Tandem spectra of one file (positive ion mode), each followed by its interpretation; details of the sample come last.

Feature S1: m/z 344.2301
DOMINANT, > 33 %: 89.0610 [C4H9O2+] 133.0872 [C6H13O3+]. INTERMEDIATE, 8–33 %: 177.1136 327.2037. MINOR, ≤ 8 %: 90.0643 134.0907 183.0794 239.1511 283.1775.
ID: Formula C14H30O8, ion [M+NH4]+. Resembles heptaethylene glycol (C(COCCO)OCCOCCOCCOCCOCCO) but not peak for peak; possibly an isomer. Class: Organooxygen compounds. Retention time: 176 s.

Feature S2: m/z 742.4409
DOMINANT, > 33 %: 183.1514 [C10H19N2O+] 211.1465 [C11H19N2O2+] 310.2158 312.1588 425.2433 524.3121 528.3431. INTERMEDIATE, 8–33 %: 187.1094 [C8H15N2O3+] 212.1499 213.1615 [C11H21N2O2+] 215.1051 282.2210 311.2190 313.1610 395.3054 397.2496 423.3009 426.2460 496.3177 525.3146 529.3474 637.3981.
ID: Ion C34H60N7O11+, likely [M+H]+ of C34H59N7O11; structure open. Estimated probability 0.96. Retention time: 225 s.

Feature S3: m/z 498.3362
DOMINANT, > 33 %: 120.0829 [C8H10N+] 183.1521 [C10H19N2O+] 211.1475 286.1807 [C13H24N3O4+]. INTERMEDIATE, 8–33 %: 70.0659 [C4H8N+] 84.0830 [C5H10N+] 86.0986 [C5H12N+] 89.0613 111.0580 129.1043 [C6H13N2O+] 132.1046 133.0883 184.1565 185.1676 [C10H21N2O+] 189.1259 [C8H17N2O3+] 240.1010 240.1372 268.0963 287.1844 322.6605 402.2054 402.7068.
ID: Ion C24H44N5O6+, likely [M+H]+ of C24H43N5O6; structure open. Likely class: Polypeptides. Estimated probability 0.97. Retention time: 204 s.

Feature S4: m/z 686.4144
DOMINANT, > 33 %: 284.1642 286.1792 302.1756. INTERMEDIATE, 8–33 %: 86.0976 [C5H12N+] 136.0774 [C8H10NO+] 183.1513 [C10H19N2O+] 189.0884 211.1465 [C11H19N2O2+] 285.1667 287.1822 401.2458. MINOR, ≤ 8 %: 70.0663 [C4H8N+] 120.0812 [C8H10N+] 159.0942 [C10H11N2+] 171.0795 185.1678 226.1202 288.1826 303.1753 373.2472 385.2452 402.2488.
ID: Ion C31H56N7O10+, likely [M+H]+ of C31H55N7O10; structure open. Likely class: Carboxylic acids and derivatives. Estimated probability 0.92. Retention time: 222 s.

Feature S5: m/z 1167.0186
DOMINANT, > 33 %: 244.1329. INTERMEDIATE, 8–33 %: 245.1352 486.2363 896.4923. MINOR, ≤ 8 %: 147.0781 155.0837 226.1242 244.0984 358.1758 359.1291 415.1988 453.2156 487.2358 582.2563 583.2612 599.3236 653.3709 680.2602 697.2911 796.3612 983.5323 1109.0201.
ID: No confident match or formula. Retention time: 215 s.

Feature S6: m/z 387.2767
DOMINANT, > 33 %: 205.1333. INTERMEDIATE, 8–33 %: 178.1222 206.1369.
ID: The ion is C20H36N4NaO2+. Estimated probability 0.98. Retention time: 230 s.

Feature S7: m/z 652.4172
DOMINANT, > 33 %: 89.0612 [C4H9O2+] 133.0876 [C6H13O3+] 177.1142 [C8H17O4+]. INTERMEDIATE, 8–33 %: 134.0912 221.1401 [C10H21O5+] 635.3903 [C28H59O15+ (loss of NH3)] 652.4170 [C28H62NO15+ (precursor)]. MINOR, ≤ 8 %: 87.0462 [C4H7O2+] 131.0715 [C6H11O3+] 175.0983 [C8H15O4+] 178.1190 265.1672 [C12H25O6+] 309.1946 [C14H29O7+] 636.3950.
ID: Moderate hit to HO-PEG14-OH, OCCOCCOCCOCCOCCOCCOCCOCCOCCOCCOCCOCCOCCOCCO; C28H58O15 as [M+NH4]+. The formula is firmer than the structure. Retention time: 220 s.

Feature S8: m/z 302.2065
DOMINANT, > 33 %: 86.0967 [C5H12N+] 110.0721 [C5H8N3+] 157.1328 [C8H17N2O+] 197.1022. INTERMEDIATE, 8–33 %: 83.0612 [C4H7N2+] 84.0820 [C5H10N+] 112.0859 [C5H10N3+] 119.0495 [C8H7O+] 120.0522 120.0806 [C8H10N+] 123.0425 136.0745 155.0817 [C7H11N2O2+] 176.1168 214.1294 231.1292. MINOR, ≤ 8 %: 70.0645 [C4H8N+] 111.0779 140.0832 [C6H10N3O+] 165.0535 175.1224 [C11H15N2+] 285.1995.
ID: Ion C14H28N3O4+, likely [M+H]+ of C14H27N3O4; structure open. Estimated probability 0.92. Retention time: 172 s.

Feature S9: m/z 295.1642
DOMINANT, > 33 %: 136.0755 [C8H10NO+]. INTERMEDIATE, 8–33 %: 91.0545 [C7H7+] 119.0487 [C8H7O+]. MINOR, ≤ 8 %: 89.0605 110.0703 120.0530 137.0770.
ID: C15H22N2O4, seen as [M+H]+. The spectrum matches H-Tyr-Leu-OH, CC(C)CC(NC(=O)C(N)Cc1ccc(O)cc1)C(=O)O (MSI level 2). The isomer H-Tyr-Ile-OH (CCC(C)C(NC(=O)C(N)Cc1ccc(O)cc1)C(=O)O) fits about as well. Compound class: Organic acids and derivatives > Carboxylic acids and derivatives. Retention time: 163 s.

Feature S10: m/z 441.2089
DOMINANT, > 33 %: 70.0658 [C4H8N+] 127.0868 [C6H11N2O+] 129.1024 [C6H13N2O+] 147.0767 [C5H11N2O3+] 155.0816 [C7H11N2O2+] 186.1237 [C8H16N3O2+] 244.1293 [C10H18N3O4+] 283.1767. INTERMEDIATE, 8–33 %: 98.0605 [C5H8NO+] 115.0871 [C5H11N2O+] 126.0553 [C6H8NO2+] 127.0510 [C5H7N2O2+] 128.0900 130.0502 [C5H8NO3+] 156.0844 195.1132 [C10H15N2O2+] 226.1191 [C10H16N3O3+] 227.1031 245.1323 284.1802 380.2295 381.2321.
ID: Ion C18H29N6O7+, likely [M+H]+ of C18H28N6O7; structure open. Estimated probability 0.93. Retention time: 137 s.
Ranked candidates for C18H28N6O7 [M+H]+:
NC(=O)CCC(NC(=O)C1CCCN1C(=O)C1CCCN1C(=O)CNC(N)=O)C(=O)O (in silico) 0.17
other 0.83

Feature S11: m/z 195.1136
DOMINANT, > 33 %: 98.0607 [C5H8NO+ (loss of C5H7NO)] 195.1134 [C10H15N2O2+ (precursor)]. INTERMEDIATE, 8–33 %: 70.0659 [C4H8N+] 135.0452 [C8H7O2+ (loss of C2H8N2)] 138.0653. MINOR, ≤ 8 %: 72.9389 99.0645 107.0481 [C7H7O+ (loss of C3H8N2O)] 140.0474 151.1230 164.9892.
ID: The ion is C10H15N2O2+. Estimated probability 1.00. Retention time: 100 s.

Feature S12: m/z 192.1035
DOMINANT, > 33 %: 150.0929 [C9H12NO+ (loss of C2H2O)] 192.1036 [C11H14NO2+ (precursor)]. INTERMEDIATE, 8–33 %: 107.0736 108.0820 [C7H10N+ (loss of C4H4O2)] 134.0618 [C8H8NO+ (loss of C3H6O)] 149.0850 181.0754. MINOR, ≤ 8 %: 106.0670 [C7H8N+ (loss of C4H6O2)] 117.0580 122.0613 [C7H8NO+ (loss of C4H6O)] 132.0821 [C9H10N+ (loss of C2H4O2)] 151.0946 164.0696 174.0930 [C11H12NO+ (loss of H2O)].
ID: The ion is C11H14NO2+. Likely class: Pyridines and derivatives. Estimated probability 1.00. Retention time: 175 s.

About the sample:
Sample origin: Homo sapiens
Acquired on: maXis
Preparation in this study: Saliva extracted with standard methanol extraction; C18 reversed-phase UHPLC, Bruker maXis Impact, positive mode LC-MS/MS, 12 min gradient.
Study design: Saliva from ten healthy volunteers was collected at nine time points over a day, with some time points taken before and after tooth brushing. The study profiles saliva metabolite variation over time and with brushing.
This injection: material: saliva; treatment: after tooth brushing; time: time point 9; extract: methanol
Title: SEED - Saliva Metabolomics
Keywords: SEED, Saliva
